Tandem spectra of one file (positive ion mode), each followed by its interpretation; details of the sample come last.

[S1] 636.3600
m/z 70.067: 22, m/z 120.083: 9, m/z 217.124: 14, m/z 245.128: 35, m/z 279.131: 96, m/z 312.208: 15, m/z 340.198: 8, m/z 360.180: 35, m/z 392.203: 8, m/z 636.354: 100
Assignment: No annotation. RT = 15.0 min

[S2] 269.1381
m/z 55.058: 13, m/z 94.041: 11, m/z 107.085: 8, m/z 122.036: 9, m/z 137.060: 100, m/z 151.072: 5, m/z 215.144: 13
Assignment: Likely formula C14H20O5 ([M+H]+, ion C14H21O5+). Confidence 0.97. RT = 15.1 min.
Possible structures for C14H20O5 [M+H]+ (probability): COc1cc(CCC(=O)OCCCCO)ccc1O (in silico) 0.17 | not listed 0.83
Peak formulas, by exact mass: 137.060 C8H9O2+ | 107.085 C8H11+ | 94.041 C6H6O+•

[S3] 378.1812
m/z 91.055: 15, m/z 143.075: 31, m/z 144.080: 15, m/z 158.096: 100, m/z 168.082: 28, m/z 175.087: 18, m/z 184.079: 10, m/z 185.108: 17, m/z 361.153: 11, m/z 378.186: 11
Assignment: Likely formula C22H23N3O3 ([M+H]+, ion C22H24N3O3+). Class: Carboxylic acids and derivatives. Confidence 0.97. RT = 15.1 min.
Possible structures for C22H23N3O3 [M+H]+ (probability): CC1NC(C(=O)NC(Cc2ccccc2)C(=O)O)Cc2c1[nH]c1ccccc21 (in silico) 0.18 | not listed 0.82
Peak formulas, by exact mass: 378.186 C22H24N3O3+ (precursor) | 361.153 C22H21N2O3+ loss of NH3 | 185.108 C12H13N2+ | 175.087 C10H11N2O+ | 168.082 C12H10N+ | 158.096 C11H12N+ | 91.055 C7H7+

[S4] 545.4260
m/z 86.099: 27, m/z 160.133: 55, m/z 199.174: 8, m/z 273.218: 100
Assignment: The ion is C28H57N4O6+. Class: Carboxylic acids and derivatives. Confidence 0.97. RT = 15.1 min.
Peak formulas, by exact mass: 273.218 C14H29N2O3+ | 160.133 C8H18NO2+

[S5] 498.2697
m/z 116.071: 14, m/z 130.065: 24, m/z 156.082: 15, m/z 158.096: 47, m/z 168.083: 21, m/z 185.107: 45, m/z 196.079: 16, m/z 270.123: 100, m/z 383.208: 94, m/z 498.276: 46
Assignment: Likely formula C26H35N5O5 ([M+H]+, ion C26H36N5O5+). Class: Polypeptides. Confidence 0.95. RT = 15.2 min.
Peak formulas, by exact mass: 498.276 C26H36N5O5+ (precursor) | 383.208 C21H27N4O3+ | 270.123 C15H16N3O2+ | 185.107 C12H13N2+ | 158.096 C11H12N+ | 130.065 C9H8N+ | 116.071 C5H10NO2+

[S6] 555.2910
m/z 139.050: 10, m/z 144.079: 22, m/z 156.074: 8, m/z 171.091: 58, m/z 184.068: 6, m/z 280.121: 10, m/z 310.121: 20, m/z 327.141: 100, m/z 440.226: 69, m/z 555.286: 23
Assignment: Likely formula C28H38N6O6 ([M+H]+, ion C28H39N6O6+). Confidence 0.97. RT = 15.2 min.
Peak formulas, by exact mass: 327.141 C12H19N6O5+ | 280.121 C15H14N5O+ | 139.050 C6H7N2O2+

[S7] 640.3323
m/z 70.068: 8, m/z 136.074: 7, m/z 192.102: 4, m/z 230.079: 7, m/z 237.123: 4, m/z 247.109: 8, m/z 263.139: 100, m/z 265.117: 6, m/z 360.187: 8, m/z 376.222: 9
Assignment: Likely formula C33H45N5O8 ([M+H]+, ion C33H46N5O8+). Confidence 0.96. RT = 15.2 min.
Peak formulas, by exact mass: 360.187 C14H26N5O6+ | 263.139 C14H19N2O3+ | 247.109 C13H15N2O3+ | 237.123 C12H17N2O3+ | 230.079 C8H12N3O5+ | 192.102 C11H14NO2+

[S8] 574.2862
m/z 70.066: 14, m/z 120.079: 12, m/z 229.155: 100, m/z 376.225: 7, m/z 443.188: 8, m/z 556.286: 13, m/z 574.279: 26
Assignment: Likely formula C28H39N5O8 ([M+H]+, ion C28H40N5O8+). Confidence 0.91. RT = 15.4 min.
Peak formulas, by exact mass: 229.155 C11H21N2O3+ | 70.066 C4H8N+

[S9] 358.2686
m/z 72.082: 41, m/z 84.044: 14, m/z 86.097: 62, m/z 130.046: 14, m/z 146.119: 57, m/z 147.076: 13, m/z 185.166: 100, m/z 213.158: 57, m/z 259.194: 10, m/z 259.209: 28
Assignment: Likely formula C18H35N3O4 ([M+H]+, ion C18H36N3O4+). Class: Polypeptides. Confidence 0.96. RT = 15.4 min.
Peak formulas, by exact mass: 259.194 C17H25NO+• | 185.166 C10H21N2O+ | 147.076 C5H11N2O3+ | 86.097 C5H12N+ | 84.044 C4H6NO+ | 72.082 C4H10N+

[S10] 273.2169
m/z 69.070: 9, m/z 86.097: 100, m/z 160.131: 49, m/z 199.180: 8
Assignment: Likely formula C14H28N2O3 ([M+H]+, ion C14H29N2O3+). Class: Carboxylic acids and derivatives. Confidence 0.99. RT = 15.5 min.
Peak formulas, by exact mass: 199.180 C11H23N2O+ loss of C3H6O2 | 86.097 C5H12N+ | 69.070 C5H9+

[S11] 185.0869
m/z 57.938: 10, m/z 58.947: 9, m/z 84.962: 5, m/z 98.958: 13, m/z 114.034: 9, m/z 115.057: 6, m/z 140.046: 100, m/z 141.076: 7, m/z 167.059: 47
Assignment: Unassigned. RT = 15.6 min

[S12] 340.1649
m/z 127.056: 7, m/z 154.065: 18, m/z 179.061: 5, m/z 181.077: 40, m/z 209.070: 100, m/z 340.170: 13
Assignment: Likely formula C19H21N3O3 ([M+H]+, ion C19H22N3O3+). Confidence 0.97. RT = 15.6 min.
Peak formulas, by exact mass: 340.170 C19H22N3O3+ (precursor) | 209.070 C13H9N2O+ | 181.077 C12H9N2+ | 179.061 C12H7N2+ | 154.065 C11H8N+

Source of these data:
Source given for the study: vinegar
MS platform: Agilent 5977B,  TripleTOF5600
Material: commercial vinegar
Data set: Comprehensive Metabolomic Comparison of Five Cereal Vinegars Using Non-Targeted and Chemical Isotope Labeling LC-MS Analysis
Keywords: GC-MS, LC-MS
